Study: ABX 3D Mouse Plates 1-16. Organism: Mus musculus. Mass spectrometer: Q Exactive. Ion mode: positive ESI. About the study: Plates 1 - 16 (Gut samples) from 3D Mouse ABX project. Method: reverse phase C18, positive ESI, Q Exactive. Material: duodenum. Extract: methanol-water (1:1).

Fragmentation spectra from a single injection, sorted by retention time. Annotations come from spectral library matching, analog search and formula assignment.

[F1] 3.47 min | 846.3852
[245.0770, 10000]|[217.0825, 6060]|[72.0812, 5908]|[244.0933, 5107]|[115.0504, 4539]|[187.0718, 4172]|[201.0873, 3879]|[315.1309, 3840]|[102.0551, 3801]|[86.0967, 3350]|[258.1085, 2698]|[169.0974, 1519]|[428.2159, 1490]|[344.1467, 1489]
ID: Ion C34H56N9O16+, likely [M+H]+ of C34H55N9O16; structure open. Likely class: Polypeptides. Confidence 0.94.
Peak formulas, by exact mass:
258.1085: C10H16N3O5+
245.0770: C9H13N2O6+
244.0933: C9H14N3O5+
217.0825: C8H13N2O5+
201.0873: C8H13N2O4+
187.0718: C7H11N2O4+
169.0974: C8H13N2O2+
115.0504: C4H7N2O2+
102.0551: C4H8NO2+
86.0967: C5H12N+
72.0812: C4H10N+

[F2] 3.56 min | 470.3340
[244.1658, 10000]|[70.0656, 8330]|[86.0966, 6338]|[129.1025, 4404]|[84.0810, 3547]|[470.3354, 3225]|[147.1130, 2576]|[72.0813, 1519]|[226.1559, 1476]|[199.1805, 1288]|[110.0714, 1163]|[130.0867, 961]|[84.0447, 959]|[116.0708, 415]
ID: Ion formula C23H44N5O5+; adduct and structure open. Likely class: Polypeptides. Confidence 1.00.
Peak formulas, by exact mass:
470.3354: precursor
244.1658: C11H22N3O3+
226.1559: C11H20N3O2+
199.1805: C11H23N2O+
147.1130: C6H15N2O2+
130.0867: C6H12NO2+
129.1025: C6H13N2O+
116.0708: C5H10NO2+
110.0714: C5H8N3+
86.0966: C5H12N+
84.0810: C5H10N+
84.0447: C4H6NO+
72.0813: C4H10N+
70.0656: C4H8N+

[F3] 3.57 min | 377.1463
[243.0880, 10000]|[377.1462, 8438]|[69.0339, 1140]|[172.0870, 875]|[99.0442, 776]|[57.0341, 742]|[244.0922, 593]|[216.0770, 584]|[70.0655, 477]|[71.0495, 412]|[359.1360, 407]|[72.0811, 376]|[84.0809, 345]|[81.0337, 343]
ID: Riboflavin, C17H20N4O6, [M+H]+, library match (level 2). SMILES c1(=O)nc2n(CC(O)C(O)C(O)CO)c3cc(C)c(C)cc3nc-2c(=O)[nH]1 Regioisomers cannot be ruled out by MS2. Compound class: Pteridines and derivatives.
Peak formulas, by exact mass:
377.1462: precursor
359.1360: C17H19N4O5+ loss of H2O
243.0880: C12H11N4O2+
216.0770: C11H10N3O2+
172.0870: C10H10N3+
99.0442: C5H7O2+
81.0337: C5H5O+
71.0495: C4H7O+
69.0339: C4H5O+
57.0341: C3H5O+

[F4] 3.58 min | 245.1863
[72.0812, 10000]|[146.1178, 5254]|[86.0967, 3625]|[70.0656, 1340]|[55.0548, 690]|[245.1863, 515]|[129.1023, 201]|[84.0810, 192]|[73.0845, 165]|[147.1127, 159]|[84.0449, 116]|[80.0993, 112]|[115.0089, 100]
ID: Ion C12H25N2O3+, likely [M+H]+ of C12H24N2O3; structure open. Likely class: Carboxylic acids and derivatives. Confidence 0.99.
Peak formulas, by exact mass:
245.1863: precursor
146.1178: C7H16NO2+ loss of C5H9NO
86.0967: C5H12N+
72.0812: C4H10N+
70.0656: C4H8N+
55.0548: C4H7+

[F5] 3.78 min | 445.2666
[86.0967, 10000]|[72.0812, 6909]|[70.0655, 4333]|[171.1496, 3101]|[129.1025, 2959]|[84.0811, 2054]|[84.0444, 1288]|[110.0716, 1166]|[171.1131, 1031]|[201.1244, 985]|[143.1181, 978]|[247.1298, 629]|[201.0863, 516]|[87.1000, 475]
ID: Ion C20H37N4O7+, likely [M+H]+ of C20H36N4O7; structure open. Confidence 0.91.
Ranked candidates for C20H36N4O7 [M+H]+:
0.10 CCC(C)C(NC(=O)C(C)NC(=O)C(CCC(=O)O)NC(=O)C(N)CC(C)C)C(=O)O (in silico)
0.90 not listed
Peak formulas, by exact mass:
247.1298: C10H19N2O5+
201.1244: C9H17N2O3+
171.1496: C9H19N2O+
171.1131: C8H15N2O2+
143.1181: C7H15N2O+
129.1025: C6H13N2O+
110.0716: C5H8N3+
86.0967: C5H12N+
84.0811: C5H10N+
84.0444: C4H6NO+
72.0812: C4H10N+
70.0655: C4H8N+

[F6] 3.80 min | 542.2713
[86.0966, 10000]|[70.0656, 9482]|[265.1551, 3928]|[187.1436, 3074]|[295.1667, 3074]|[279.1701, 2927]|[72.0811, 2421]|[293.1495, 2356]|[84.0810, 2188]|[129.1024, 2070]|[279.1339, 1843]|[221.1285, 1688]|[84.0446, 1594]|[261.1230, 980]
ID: Ion C25H40N3O10+, likely [M+H]+ of C25H39N3O10; structure open. Likely class: Carboxylic acids and derivatives. Confidence 0.90.
Ranked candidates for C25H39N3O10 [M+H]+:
0.17 CCC(C)C(NC(=O)C(NCC(=O)C(O)C(O)C(O)CO)C(C)O)C(=O)NC(Cc1ccccc1)C(=O)O (in silico)
0.83 not listed
Peak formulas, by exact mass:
295.1667: C15H23N2O4+
293.1495: C15H21N2O4+
279.1701: C15H23N2O3+
279.1339: C14H19N2O4+
265.1551: C14H21N2O3+
261.1230: C14H17N2O3+
221.1285: C12H17N2O2+
187.1436: C9H19N2O2+
129.1024: C6H13N2O+
86.0966: C5H12N+
84.0810: C5H10N+
84.0446: C4H6NO+
72.0811: C4H10N+
70.0656: C4H8N+

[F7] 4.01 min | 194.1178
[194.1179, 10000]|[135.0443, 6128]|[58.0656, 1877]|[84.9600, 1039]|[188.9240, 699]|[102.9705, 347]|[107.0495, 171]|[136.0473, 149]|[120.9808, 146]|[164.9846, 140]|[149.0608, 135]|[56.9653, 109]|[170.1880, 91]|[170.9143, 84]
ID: Ion formula C11H16NO2+; adduct and structure open. Confidence 1.00.
Ranked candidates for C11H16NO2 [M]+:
0.32 (4-carboxyphenyl)methyl-trimethylazanium, C[N+](C)(C)Cc1ccc(C(=O)O)cc1
0.05 (3-carboxyphenyl)methyl-trimethylazanium, C[N+](C)(C)Cc1cccc(C(=O)O)c1
0.63 not listed
Peak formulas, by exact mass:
194.1179: precursor
135.0443: C8H7O2+ loss of C3H9N
58.0656: C3H8N+

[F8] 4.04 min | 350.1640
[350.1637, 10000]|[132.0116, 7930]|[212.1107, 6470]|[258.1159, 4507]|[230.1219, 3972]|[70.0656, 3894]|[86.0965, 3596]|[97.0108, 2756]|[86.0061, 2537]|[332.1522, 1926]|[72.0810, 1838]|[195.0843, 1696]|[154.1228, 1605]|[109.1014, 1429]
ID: Ion C15H28NO6S+, likely [M+H]+ of C15H27NO6S; structure open. Confidence 0.90.
Ranked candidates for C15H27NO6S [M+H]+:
0.21 O=C(CCCCCCCC1NC(C(=O)O)CS1)OCC(O)CO (in silico)
0.79 not listed
Peak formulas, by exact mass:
350.1637: precursor
332.1522: C15H26NO5S+ loss of H2O
258.1159: C12H20NO3S+ loss of C3H8O3
230.1219: C11H20NO2S+
212.1107: C11H18NOS+
154.1228: C9H16NO+
132.0116: C4H6NO2S+
109.1014: C8H13+
97.0108: C5H5S+
86.0965: C5H12N+
86.0061: C3H4NS+
72.0810: C4H10N+
70.0656: C4H8N+

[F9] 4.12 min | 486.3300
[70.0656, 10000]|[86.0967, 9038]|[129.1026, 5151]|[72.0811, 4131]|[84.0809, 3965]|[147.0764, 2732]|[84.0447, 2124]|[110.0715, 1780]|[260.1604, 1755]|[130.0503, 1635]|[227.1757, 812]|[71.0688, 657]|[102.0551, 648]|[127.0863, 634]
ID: Ion C23H44N5O6+, likely [M+H]+ of C23H43N5O6; structure open. Confidence 0.94.
Peak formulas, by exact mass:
260.1604: C11H22N3O4+
227.1757: C12H23N2O2+
147.0764: C5H11N2O3+
130.0503: C5H8NO3+
129.1026: C6H13N2O+
127.0863: C6H11N2O+
110.0715: C5H8N3+
102.0551: C4H8NO2+
86.0967: C5H12N+
84.0809: C5H10N+
84.0447: C4H6NO+
72.0811: C4H10N+
70.0656: C4H8N+

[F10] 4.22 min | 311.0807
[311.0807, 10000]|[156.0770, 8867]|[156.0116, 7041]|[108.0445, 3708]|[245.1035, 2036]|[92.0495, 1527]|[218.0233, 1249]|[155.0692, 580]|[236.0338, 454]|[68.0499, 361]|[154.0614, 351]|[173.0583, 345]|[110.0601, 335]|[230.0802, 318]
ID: [M+H]+, C12H14N4O4S, c1cc(S(=O)(=O)Nc2cc(OC)nc(OC)n2)ccc1N, Sulfadimethoxine [level 2] Could also be Sulfadoxine (COc1ncnc(NS(=O)(=O)c2ccc(N)cc2)c1OC). Compound class: Benzenoids / Benzene and substituted derivatives.
Peak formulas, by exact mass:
311.0807: precursor
245.1035: C12H13N4O2+ loss of H2O2S
218.0233: C6H8N3O4S+ loss of C6H7N
156.0770: C6H10N3O2+
156.0116: C6H6NO2S+
154.0614: C6H8N3O2+
110.0601: C6H8NO+
108.0445: C6H6NO+
92.0495: C6H6N+

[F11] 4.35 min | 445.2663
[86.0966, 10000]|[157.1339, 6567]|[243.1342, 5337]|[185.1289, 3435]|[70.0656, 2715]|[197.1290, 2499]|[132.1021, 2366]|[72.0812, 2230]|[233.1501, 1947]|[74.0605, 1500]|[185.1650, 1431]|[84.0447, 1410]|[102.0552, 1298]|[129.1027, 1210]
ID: Ion C20H37N4O7+, likely [M+H]+ of C20H36N4O7; structure open. Likely class: Polypeptides. Confidence 1.00.
Peak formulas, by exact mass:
243.1342: C11H19N2O4+
233.1501: C10H21N2O4+
197.1290: C10H17N2O2+
185.1650: C10H21N2O+
185.1289: C9H17N2O2+
157.1339: C8H17N2O+
132.1021: C6H14NO2+
129.1027: C6H13N2O+
102.0552: C4H8NO2+
86.0966: C5H12N+
84.0447: C4H6NO+
74.0605: C3H8NO+
72.0812: C4H10N+
70.0656: C4H8N+

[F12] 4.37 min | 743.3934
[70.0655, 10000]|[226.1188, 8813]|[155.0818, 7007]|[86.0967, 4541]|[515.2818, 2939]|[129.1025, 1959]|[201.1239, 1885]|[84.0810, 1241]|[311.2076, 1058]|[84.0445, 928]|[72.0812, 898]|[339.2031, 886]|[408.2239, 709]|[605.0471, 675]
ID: Ion C32H55N8O12+, likely [M+H]+ of C32H54N8O12; structure open. Confidence 0.95.
Peak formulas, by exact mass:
226.1188: C10H16N3O3+
201.1239: C9H17N2O3+
155.0818: C7H11N2O2+
129.1025: C6H13N2O+
86.0967: C5H12N+
84.0810: C5H10N+
84.0445: C4H6NO+
72.0812: C4H10N+
70.0655: C4H8N+

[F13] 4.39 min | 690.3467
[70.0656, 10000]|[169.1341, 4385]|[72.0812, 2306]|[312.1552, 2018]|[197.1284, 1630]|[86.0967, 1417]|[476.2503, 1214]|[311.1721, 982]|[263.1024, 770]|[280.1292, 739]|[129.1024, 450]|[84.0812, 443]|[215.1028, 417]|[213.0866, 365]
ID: Ion C32H48N7O10+, likely [M+H]+ of C32H47N7O10; structure open. Likely class: Carboxylic acids and derivatives. Confidence 0.97.
Ranked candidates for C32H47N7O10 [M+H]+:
0.21 CC(C)C(N)C(=O)NC(CC(=O)O)C(=O)N1CCCC1C(=O)NC(C(=O)NC(CC(N)=O)C(=O)NC(Cc1ccccc1)C(=O)O)C(C)C (in silico)
0.79 not listed
Peak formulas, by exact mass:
312.1552: C14H22N3O5+
311.1721: C14H23N4O4+
280.1292: C13H18N3O4+
263.1024: C13H15N2O4+
215.1028: C9H15N2O4+
197.1284: C10H17N2O2+
169.1341: C9H17N2O+
129.1024: C6H13N2O+
86.0967: C5H12N+
84.0812: C5H10N+
72.0812: C4H10N+
70.0656: C4H8N+

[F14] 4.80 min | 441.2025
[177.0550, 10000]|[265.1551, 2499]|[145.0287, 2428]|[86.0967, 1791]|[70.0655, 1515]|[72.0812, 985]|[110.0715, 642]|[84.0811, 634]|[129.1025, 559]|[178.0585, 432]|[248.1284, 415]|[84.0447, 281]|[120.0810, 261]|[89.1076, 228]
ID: Tentative: Diferuloyl putrescine (C24H28N2O6, [M+H]+), COc1cc(C=CC(=O)NCCCCNC(=O)C=Cc2ccc(O)c(OC)c2)ccc1O, or a close isomer. Class: Benzenoids > Phenols.
Peak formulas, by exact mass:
265.1551: C14H21N2O3+
248.1284: C14H18NO3+
177.0550: C10H9O3+
145.0287: C9H5O2+

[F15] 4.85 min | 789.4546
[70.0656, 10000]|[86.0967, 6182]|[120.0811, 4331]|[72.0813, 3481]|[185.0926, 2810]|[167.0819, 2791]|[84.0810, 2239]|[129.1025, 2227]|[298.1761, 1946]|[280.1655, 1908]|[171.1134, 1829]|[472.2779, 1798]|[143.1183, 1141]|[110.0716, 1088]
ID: Ion C38H61N8O10+, likely [M+H]+ of C38H60N8O10; structure open. Likely class: Polypeptides. Confidence 0.94.
Peak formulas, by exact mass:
472.2779: C21H38N5O7+
298.1761: C14H24N3O4+
280.1655: C14H22N3O3+
185.0926: C8H13N2O3+
171.1134: C8H15N2O2+
167.0819: C8H11N2O2+
143.1183: C7H15N2O+
129.1025: C6H13N2O+
120.0811: C8H10N+
110.0716: C5H8N3+
86.0967: C5H12N+
84.0810: C5H10N+
72.0813: C4H10N+
70.0656: C4H8N+

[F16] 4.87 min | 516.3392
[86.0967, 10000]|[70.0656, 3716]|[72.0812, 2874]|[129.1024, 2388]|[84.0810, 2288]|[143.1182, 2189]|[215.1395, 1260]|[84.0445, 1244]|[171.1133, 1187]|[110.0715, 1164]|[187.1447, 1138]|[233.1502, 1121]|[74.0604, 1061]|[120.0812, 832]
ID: Ion C24H46N5O7+, likely [M+H]+ of C24H45N5O7; structure open. Likely class: Carboxylic acids and derivatives. Confidence 0.98.
Peak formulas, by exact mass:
233.1502: C10H21N2O4+
215.1395: C10H19N2O3+
187.1447: C9H19N2O2+
171.1133: C8H15N2O2+
143.1182: C7H15N2O+
129.1024: C6H13N2O+
120.0812: C8H10N+
110.0715: C5H8N3+
86.0967: C5H12N+
84.0810: C5H10N+
84.0445: C4H6NO+
74.0604: C3H8NO+
72.0812: C4H10N+
70.0656: C4H8N+

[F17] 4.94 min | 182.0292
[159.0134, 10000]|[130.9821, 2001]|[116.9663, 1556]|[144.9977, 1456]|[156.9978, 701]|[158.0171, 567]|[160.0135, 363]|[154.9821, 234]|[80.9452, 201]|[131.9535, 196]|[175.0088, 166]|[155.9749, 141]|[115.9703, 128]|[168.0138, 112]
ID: Unassigned.

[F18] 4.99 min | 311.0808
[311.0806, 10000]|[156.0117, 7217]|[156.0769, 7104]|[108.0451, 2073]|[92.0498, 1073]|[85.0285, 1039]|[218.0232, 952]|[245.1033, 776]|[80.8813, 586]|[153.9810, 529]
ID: Neutral formula C12H14N4O4S ([M+H]+); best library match Sulfadimethoxine, SMILES COc1cc(NS(=O)(=O)c2ccc(N)cc2)nc(OC)n1. Ambiguous: Sulfadoxine (COc1ncnc(NS(=O)(=O)c2ccc(N)cc2)c1OC) fits too. Compound class: Benzenoids / Benzene and substituted derivatives.
Peak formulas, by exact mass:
311.0806: precursor
245.1033: C12H13N4O2+ loss of H2O2S
218.0232: C6H8N3O4S+ loss of C6H7N
156.0769: C6H10N3O2+
156.0117: C6H6NO2S+
108.0451: C6H6NO+
92.0498: C6H6N+

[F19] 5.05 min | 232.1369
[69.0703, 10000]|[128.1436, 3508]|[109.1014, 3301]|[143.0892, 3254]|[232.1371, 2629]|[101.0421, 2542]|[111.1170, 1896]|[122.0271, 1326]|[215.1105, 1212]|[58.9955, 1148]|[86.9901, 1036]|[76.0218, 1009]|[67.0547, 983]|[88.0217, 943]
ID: Ion C11H22NO2S+, likely [M+H]+ of C11H21NO2S; structure open. Likely class: Carboxylic acids and derivatives. Confidence 0.97.
Ranked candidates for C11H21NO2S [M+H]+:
0.29 2-heptan-3-yl-1,3-thiazolidine-4-carboxylic acid, CCCCC(CC)C1NC(C(=O)O)CS1
0.18 2-heptyl-1,3-thiazolidine-4-carboxylic acid, CCCCCCCC1NC(C(=O)O)CS1
0.03 CCCCCC(C)C1NC(C(=O)O)CS1 (in silico)
0.50 not listed
Peak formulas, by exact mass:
232.1371: precursor
215.1105: C11H19O2S+ loss of NH3
143.0892: C8H15S+ loss of C3H7NO2
128.1436: C8H18N+
122.0271: C3H8NO2S+
111.1170: C8H15+
109.1014: C8H13+
101.0421: C5H9S+
88.0217: C3H6NS+
86.9901: C3H3OS+
76.0218: C2H6NS+
69.0703: C5H9+
67.0547: C5H7+
58.9955: C2H3S+

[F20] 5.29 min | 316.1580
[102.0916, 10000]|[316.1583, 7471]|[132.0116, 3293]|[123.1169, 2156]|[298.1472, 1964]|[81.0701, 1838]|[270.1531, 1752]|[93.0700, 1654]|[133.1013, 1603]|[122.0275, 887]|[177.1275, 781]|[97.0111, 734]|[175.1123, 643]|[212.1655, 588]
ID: Ion C15H26NO4S+, likely [M+H]+ of C15H25NO4S; structure open. Confidence 0.82.
Ranked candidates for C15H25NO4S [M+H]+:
0.12 O=C(O)CCCCCCCC=CCC1NC(C(=O)O)CS1 (in silico)
0.88 not listed
Peak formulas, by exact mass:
316.1583: precursor
298.1472: C15H24NO3S+ loss of H2O
270.1531: C14H24NO2S+ loss of CH2O2
212.1655: C12H22NO2+
177.1275: C12H17O+
175.1123: C12H15O+
133.1013: C10H13+
132.0116: C4H6NO2S+
123.1169: C9H15+
122.0275: C3H8NO2S+
102.0916: C5H12NO+
97.0111: C5H5S+
93.0700: C7H9+
81.0701: C6H9+

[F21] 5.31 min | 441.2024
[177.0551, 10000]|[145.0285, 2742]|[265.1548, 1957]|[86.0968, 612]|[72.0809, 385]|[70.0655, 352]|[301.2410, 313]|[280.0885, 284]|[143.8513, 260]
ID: Diferuloyl putrescine, COc1cc(C=CC(=O)NCCCCNC(=O)C=Cc2ccc(O)c(OC)c2)ccc1O; C24H28N2O6, [M+H]+. No standard was run. Likely class: Cinnamic acids and derivatives. Confidence 0.95.
Ranked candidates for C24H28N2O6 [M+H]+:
0.95 Diferuloyl putrescine, COc1cc(C=CC(=O)NCCCCNC(=O)C=Cc2ccc(O)c(OC)c2)ccc1O
0.05 not listed
Peak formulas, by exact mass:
265.1548: C14H21N2O3+
177.0551: C10H9O3+ feruloyl acylium
145.0285: C9H5O2+
86.0968: C5H12N+

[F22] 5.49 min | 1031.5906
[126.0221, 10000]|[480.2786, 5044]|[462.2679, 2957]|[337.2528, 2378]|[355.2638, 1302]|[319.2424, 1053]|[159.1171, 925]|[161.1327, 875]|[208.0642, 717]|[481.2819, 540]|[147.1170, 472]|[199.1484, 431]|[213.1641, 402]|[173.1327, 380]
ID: Ion formula C52H91N2O14S2+; adduct and structure open. Likely class: Steroids and steroid derivatives. Confidence 1.00.
Ranked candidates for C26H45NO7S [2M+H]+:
0.30 taurohyocholic acid, CC(CCC(=O)NCCS(=O)(=O)O)C1CCC2C3C(O)C(O)C4CC(O)CCC4(C)C3CCC12C
0.70 not listed
Peak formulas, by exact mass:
480.2786: C26H42NO5S+
462.2679: C26H40NO4S+
355.2638: C24H35O2+
213.1641: C16H21+
208.0642: C7H14NO4S+
199.1484: C15H19+
161.1327: C12H17+
159.1171: C12H15+
147.1170: C11H15+
126.0221: C2H8NO3S+

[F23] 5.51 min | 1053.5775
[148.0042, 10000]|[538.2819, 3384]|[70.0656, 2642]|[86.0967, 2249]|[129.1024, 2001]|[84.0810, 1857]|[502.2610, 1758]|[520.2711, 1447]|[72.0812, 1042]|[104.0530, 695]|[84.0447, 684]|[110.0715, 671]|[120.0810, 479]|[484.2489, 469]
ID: Ion formula C52H90N2NaO14S2+; adduct and structure open. Likely class: Steroids and steroid derivatives. Confidence 1.00.
Ranked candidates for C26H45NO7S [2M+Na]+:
0.13 taurohyocholic acid, CC(CCC(=O)NCCS(=O)(=O)O)C1CCC2C3C(O)C(O)C4CC(O)CCC4(C)C3CCC12C
0.07 Taurocholic acid, CC(CCC(=O)NCCS(=O)(=O)O)C1CCC2C3C(O)CC4CC(O)CCC4(C)C3CC(O)C12C
0.80 not listed
Peak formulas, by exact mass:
129.1024: C6H13N2O+
120.0810: C8H10N+
104.0530: C4H10NS+
86.0967: C5H12N+
84.0810: C5H10N+
84.0447: C4H6NO+
72.0812: C4H10N+
70.0656: C4H8N+

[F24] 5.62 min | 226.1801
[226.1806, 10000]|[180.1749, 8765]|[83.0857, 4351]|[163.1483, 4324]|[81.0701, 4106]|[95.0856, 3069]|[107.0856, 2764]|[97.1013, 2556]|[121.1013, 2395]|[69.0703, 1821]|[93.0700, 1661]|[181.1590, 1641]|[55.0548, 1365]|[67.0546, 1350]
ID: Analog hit: FA 13:1;O2 | [M+H-H2O]+ | delta -0.9840 | +HN -O. That gives C13H24NO2+. Probably O replaced by NH (such as acid to amide); the site is not known. The formula is firmer than the structure.
Peak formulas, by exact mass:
226.1806: precursor
181.1590: C12H21O+ loss of CH3NO
180.1749: C12H22N+ loss of CH2O2
163.1483: C12H19+ loss of CH5NO2
121.1013: C9H13+
107.0856: C8H11+
97.1013: C7H13+
95.0856: C7H11+
93.0700: C7H9+
83.0857: C6H11+
81.0701: C6H9+
69.0703: C5H9+
67.0546: C5H7+
55.0548: C4H7+

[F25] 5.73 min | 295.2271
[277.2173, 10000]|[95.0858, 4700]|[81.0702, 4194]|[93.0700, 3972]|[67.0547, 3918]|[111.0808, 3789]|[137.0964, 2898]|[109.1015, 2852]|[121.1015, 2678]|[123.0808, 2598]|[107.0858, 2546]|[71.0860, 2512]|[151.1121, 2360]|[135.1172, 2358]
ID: Ion formula C18H31O3+; adduct and structure open. Confidence 1.00.
Peak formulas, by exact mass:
277.2173: C18H29O2+ loss of H2O
151.1121: C10H15O+
137.0964: C9H13O+
135.1172: C10H15+
123.0808: C8H11O+
121.1015: C9H13+
111.0808: C7H11O+
109.1015: C8H13+
107.0858: C8H11+
95.0858: C7H11+
93.0700: C7H9+
81.0702: C6H9+
71.0860: C5H11+
67.0547: C5H7+

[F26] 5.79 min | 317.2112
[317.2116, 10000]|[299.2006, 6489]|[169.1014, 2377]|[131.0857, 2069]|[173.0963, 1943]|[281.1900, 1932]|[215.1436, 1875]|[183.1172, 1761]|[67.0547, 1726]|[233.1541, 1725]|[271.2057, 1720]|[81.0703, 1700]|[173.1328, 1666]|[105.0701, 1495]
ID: Ion formula C20H29O3+; adduct and structure open. Confidence 1.00.
Peak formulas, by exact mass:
317.2116: precursor
299.2006: C20H27O2+ loss of H2O
281.1900: C20H25O+ loss of 2 H2O
271.2057: C19H27O+ loss of CH2O2
233.1541: C15H21O2+ loss of C5H8O
215.1436: C15H19O+
183.1172: C14H15+
173.1328: C13H17+
173.0963: C12H13O+
169.1014: C13H13+
131.0857: C10H11+
105.0701: C8H9+
81.0703: C6H9+
67.0547: C5H7+

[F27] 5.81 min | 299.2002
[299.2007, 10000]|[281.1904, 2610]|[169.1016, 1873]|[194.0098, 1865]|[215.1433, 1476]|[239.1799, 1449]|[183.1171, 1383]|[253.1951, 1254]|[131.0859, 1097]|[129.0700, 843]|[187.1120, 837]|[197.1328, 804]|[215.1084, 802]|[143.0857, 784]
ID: Ion formula C20H27O2+; adduct and structure open. Confidence 1.00. May be an in-source fragment of F26.
Peak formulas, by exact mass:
299.2007: precursor
281.1904: C20H25O+ loss of H2O
253.1951: C19H25+ loss of CH2O2
239.1799: C18H23+ loss of C2H4O2
215.1433: C15H19O+ loss of C5H8O
197.1328: C15H17+
187.1120: C13H15O+
183.1171: C14H15+
169.1016: C13H13+
143.0857: C11H11+
131.0859: C10H11+
129.0700: C10H9+

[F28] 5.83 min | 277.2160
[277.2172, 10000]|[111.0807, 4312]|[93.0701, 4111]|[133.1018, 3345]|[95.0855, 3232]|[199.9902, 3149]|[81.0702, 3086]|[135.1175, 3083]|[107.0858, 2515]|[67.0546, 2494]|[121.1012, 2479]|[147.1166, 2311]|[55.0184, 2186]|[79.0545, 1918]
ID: Ion formula C18H29O2+; adduct and structure open. Confidence 1.00.
Peak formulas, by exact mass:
277.2172: precursor
147.1166: C11H15+
135.1175: C10H15+
133.1018: C10H13+
121.1012: C9H13+
111.0807: C7H11O+
107.0858: C8H11+
95.0855: C7H11+
93.0701: C7H9+
81.0702: C6H9+
79.0545: C6H7+
67.0546: C5H7+
55.0184: C3H3O+

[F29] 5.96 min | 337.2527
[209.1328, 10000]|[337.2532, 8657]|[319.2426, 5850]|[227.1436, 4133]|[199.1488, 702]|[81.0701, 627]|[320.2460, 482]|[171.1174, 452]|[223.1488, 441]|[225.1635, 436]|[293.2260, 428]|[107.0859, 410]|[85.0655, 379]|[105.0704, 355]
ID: Best ion formula, uncertain: C24H33O+. Confidence 0.84.
Peak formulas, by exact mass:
337.2532: precursor
319.2426: C24H31+ loss of H2O
293.2260: C22H29+ loss of C2H4O
227.1436: C16H19O+
225.1635: C17H21+
223.1488: C17H19+
209.1328: C16H17+
199.1488: C15H19+
171.1174: C13H15+
107.0859: C8H11+
81.0701: C6H9+

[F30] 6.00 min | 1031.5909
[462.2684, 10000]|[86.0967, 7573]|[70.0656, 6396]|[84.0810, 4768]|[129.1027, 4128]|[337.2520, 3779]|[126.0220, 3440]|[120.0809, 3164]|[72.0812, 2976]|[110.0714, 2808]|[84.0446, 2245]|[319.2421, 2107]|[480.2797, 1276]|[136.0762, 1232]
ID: Ion formula C52H91N2O14S2+; adduct and structure open. Likely class: Steroids and steroid derivatives. Confidence 1.00.
Ranked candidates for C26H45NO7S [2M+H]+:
0.30 Taurocholic acid, CC(CCC(=O)NCCS(=O)(=O)O)C1CCC2C3C(O)CC4CC(O)CCC4(C)C3CC(O)C12C
0.08 CC(CCC(=O)NCCS(=O)(=O)O)C1CCC2C3(O)CCC4CC(O)CCC4(C)C3CC(O)C12C
0.04 taurohyocholic acid, CC(CCC(=O)NCCS(=O)(=O)O)C1CCC2C3C(O)C(O)C4CC(O)CCC4(C)C3CCC12C
0.04 CC(CCC(=O)NCCS(=O)(=O)O)C1C(O)CC2C3C(O)CC4CC(O)CCC4(C)C3CCC21C
0.54 not listed
Peak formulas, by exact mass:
462.2684: C26H40NO4S+
136.0762: C8H10NO+
129.1027: C6H13N2O+
126.0220: C2H8NO3S+
120.0809: C8H10N+
86.0967: C5H12N+
84.0810: C5H10N+
84.0446: C4H6NO+
72.0812: C4H10N+
70.0656: C4H8N+

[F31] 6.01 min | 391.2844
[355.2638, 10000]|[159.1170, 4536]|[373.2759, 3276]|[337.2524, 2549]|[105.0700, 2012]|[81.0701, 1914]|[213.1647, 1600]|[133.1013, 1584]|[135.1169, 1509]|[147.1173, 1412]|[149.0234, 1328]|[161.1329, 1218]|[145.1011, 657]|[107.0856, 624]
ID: Ion formula C24H39O4+; adduct and structure open. Likely class: Steroids and steroid derivatives. Confidence 1.00.
Peak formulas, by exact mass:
355.2638: C24H35O2+ loss of 2 H2O
337.2524: C24H33O+ loss of 3 H2O
213.1647: C16H21+
161.1329: C12H17+
159.1170: C12H15+
149.0234: C8H5O3+
147.1173: C11H15+
145.1011: C11H13+
135.1169: C10H15+
133.1013: C10H13+
107.0856: C8H11+
105.0700: C8H9+
81.0701: C6H9+

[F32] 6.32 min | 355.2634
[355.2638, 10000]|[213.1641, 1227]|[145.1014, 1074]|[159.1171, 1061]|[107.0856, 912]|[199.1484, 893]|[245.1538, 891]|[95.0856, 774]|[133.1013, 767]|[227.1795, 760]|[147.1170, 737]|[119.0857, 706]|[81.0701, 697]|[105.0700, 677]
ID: Ion formula C24H35O2+; adduct and structure open. Likely class: Steroids and steroid derivatives. Confidence 1.00.
Peak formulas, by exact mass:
355.2638: precursor
245.1538: C16H21O2+
227.1795: C17H23+
213.1641: C16H21+
199.1484: C15H19+
159.1171: C12H15+
147.1170: C11H15+
145.1014: C11H13+
133.1013: C10H13+
119.0857: C9H11+
107.0856: C8H11+
105.0700: C8H9+
95.0856: C7H11+
81.0701: C6H9+

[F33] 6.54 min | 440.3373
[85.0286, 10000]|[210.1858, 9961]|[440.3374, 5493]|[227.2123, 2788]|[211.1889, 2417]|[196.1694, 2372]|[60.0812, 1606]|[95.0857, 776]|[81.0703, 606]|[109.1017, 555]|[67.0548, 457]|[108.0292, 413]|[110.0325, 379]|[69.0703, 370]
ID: CAR 18:2;O, C25H45NO5, [M+H]+; acylcarnitine by its class-specific fragments. The places of the oxygens and of any double bond are not determined.
Peak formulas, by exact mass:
440.3374: precursor
210.1858: C13H24NO+
196.1694: C12H22NO+
109.1017: C8H13+
108.0292: C2H6NO4+
95.0857: C7H11+
85.0286: C4H5O2+
81.0703: C6H9+
67.0548: C5H7+
60.0812: C3H10N+
